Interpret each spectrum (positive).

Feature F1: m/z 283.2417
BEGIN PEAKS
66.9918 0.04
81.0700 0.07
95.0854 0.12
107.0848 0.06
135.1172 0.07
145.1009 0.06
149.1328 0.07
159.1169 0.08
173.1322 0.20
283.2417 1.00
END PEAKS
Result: Best ion formula, uncertain: C21H31+. Confidence 0.73. Eluted at 4.1 min.
Fragment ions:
- 81.0700 = C6H9+
- 95.0854 = C7H11+
- 107.0848 = C8H11+
- 135.1172 = C10H15+
- 145.1009 = C11H13+
- 149.1328 = C11H17+
- 159.1169 = C12H15+
- 173.1322 = C13H17+
- 283.2417 = precursor

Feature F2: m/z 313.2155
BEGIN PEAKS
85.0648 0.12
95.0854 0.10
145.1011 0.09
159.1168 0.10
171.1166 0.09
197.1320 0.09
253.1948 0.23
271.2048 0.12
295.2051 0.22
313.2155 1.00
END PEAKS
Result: Composition C21H29O2+; not identified further. Confidence 1.00. Eluted at 4.1 min.
Fragment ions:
- 85.0648 = C5H9O+
- 95.0854 = C7H11+
- 145.1011 = C11H13+
- 159.1168 = C12H15+
- 171.1166 = C13H15+
- 197.1320 = C15H17+
- 253.1948 = C19H25+ (C2H4O2 lost)
- 271.2048 = C19H27O+ (C2H2O lost)
- 295.2051 = C21H27O+ (H2O lost)
- 313.2155 = precursor

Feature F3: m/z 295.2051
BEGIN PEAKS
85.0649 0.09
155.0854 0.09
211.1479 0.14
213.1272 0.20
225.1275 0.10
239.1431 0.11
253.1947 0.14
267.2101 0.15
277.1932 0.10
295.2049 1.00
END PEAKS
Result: Composition C21H27O+; not identified further. Confidence 0.92. Eluted at 4.1 min.
Fragment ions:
- 85.0649 = C5H9O+
- 155.0854 = C12H11+
- 211.1479 = C16H19+ (C5H8O lost)
- 213.1272 = C15H17O+ (C6H10 lost)
- 225.1275 = C16H17O+ (C5H10 lost)
- 239.1431 = C17H19O+ (C4H8 lost)
- 253.1947 = C19H25+ (C2H2O lost)
- 267.2101 = C20H27+ (CO lost)
- 295.2049 = precursor

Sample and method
Organism or sample type: Rattus
MS platform: Q Exactive
Preparation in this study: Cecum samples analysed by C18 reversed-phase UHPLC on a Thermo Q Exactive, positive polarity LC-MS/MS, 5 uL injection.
Material: cecum
Method: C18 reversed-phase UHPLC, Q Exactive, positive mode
Data set: SEED - Rat Cecum
Accession: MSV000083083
